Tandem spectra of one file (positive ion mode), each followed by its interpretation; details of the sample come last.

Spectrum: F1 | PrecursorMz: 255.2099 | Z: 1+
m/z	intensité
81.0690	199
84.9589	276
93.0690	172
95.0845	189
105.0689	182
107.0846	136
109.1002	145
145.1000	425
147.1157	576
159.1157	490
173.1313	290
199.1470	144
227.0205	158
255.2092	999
The ion is C19H27+. Likely class: Steroids and steroid derivatives. RT = 17.7 min.
Peaks:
  81.0690 C6H9+
  93.0690 C7H9+
  95.0845 C7H11+
  105.0689 C8H9+
  107.0846 C8H11+
  109.1002 C8H13+
  145.1000 C11H13+
  147.1157 C11H15+
  159.1157 C12H15+ (C7H12 lost)
  173.1313 C13H17+ (C6H10 lost)
  199.1470 C15H19+ (C4H8 lost)
  255.2092 C19H27+ precursor
Ranked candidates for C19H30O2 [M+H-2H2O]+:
  CC12C=CCC1C1C(O)CC3CC(O)CCC3(C)C1CC2 10%
  none of these 90%

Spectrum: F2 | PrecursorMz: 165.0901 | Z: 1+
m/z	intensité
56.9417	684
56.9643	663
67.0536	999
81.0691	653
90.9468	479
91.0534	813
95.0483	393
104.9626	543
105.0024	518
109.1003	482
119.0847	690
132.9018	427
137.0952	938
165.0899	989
The ion is C10H13O2+. RT = 19.9 min.
Peaks:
  67.0536 C5H7+ (C5H6O2 lost)
  81.0691 C6H9+ (C4H4O2 lost)
  91.0534 C7H7+ (C3H6O2 lost)
  95.0483 C6H7O+ (C4H6O lost)
  109.1003 C8H13+ (C2O2 lost)
  119.0847 C9H11+ (CH2O2 lost)
  137.0952 C9H13O+ (CO lost)
  165.0899 C10H13O2+ precursor

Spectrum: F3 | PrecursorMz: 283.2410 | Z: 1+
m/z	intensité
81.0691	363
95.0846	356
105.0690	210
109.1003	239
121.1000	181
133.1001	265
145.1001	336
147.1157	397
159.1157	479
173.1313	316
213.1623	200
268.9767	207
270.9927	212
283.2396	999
The ion is C21H31+. RT = 17.7 min.
Peaks:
  81.0691 C6H9+
  95.0846 C7H11+
  105.0690 C8H9+
  109.1003 C8H13+
  121.1000 C9H13+
  133.1001 C10H13+
  145.1001 C11H13+
  147.1157 C11H15+
  159.1157 C12H15+
  173.1313 C13H17+
  213.1623 C16H21+ (C5H10 lost)
  283.2396 C21H31+ precursor

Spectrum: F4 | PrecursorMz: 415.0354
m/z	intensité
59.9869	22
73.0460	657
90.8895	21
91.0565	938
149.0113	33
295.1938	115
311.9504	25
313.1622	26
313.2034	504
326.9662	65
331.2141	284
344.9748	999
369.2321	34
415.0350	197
Unassigned. RT = 18.4 min

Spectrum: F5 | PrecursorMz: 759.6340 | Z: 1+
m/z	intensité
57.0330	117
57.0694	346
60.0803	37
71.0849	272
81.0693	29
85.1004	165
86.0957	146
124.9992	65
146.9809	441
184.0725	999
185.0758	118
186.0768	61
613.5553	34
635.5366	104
Ion C43H88N2O6P+, likely [M+H]+ of C43H87N2O6P; structure open. Likely class: Sphingolipids. RT = 16.9 min.
Peaks:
  57.0330 C3H5O+
  57.0694 C4H9+
  71.0849 C5H11+
  85.1004 C6H13+
  86.0957 C5H12N+
  124.9992 C2H6O4P+
  184.0725 C5H15NO4P+

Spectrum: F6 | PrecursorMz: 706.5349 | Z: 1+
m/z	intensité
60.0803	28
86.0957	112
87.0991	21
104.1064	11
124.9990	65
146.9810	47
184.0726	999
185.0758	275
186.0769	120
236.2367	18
Ion C38H77NO8P+, likely [M+H]+ of C38H76NO8P; structure open. Likely class: Glycerophospholipids. RT = 17.0 min.
Peaks:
  86.0957 C5H12N+
  124.9990 C2H6O4P+
  184.0726 C5H15NO4P+

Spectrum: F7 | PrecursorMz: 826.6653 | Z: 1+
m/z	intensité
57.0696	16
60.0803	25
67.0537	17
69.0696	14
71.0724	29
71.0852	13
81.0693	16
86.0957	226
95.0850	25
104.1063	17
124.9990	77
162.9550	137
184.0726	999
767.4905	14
[M+H]+ of PC O-40:3, C48H92NO7P (rule-based lipid annotation). RT = 17.1 min.
Peaks:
  86.0957 C5H12N+
  124.9990 C2H6O4P+
  184.0726 C5H15NO4P+

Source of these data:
Sample origin: Homo sapiens
Acquired on: Orbitrap Fusion Lumos
Preparation in this study: Plasma protein precipitation with cold ethanol, reconstituted; Vanquish UPLC, Acquity HSS T3 C18 column, 350 uL/min, 45 C; Orbitrap Fusion Lumos, positive mode.
Material: plasma (NIST RM 8231 suite)
Method: C18 HSS T3, positive mode
Extract: cold ethanol protein precipitation
Group: suite 3 material B
Study: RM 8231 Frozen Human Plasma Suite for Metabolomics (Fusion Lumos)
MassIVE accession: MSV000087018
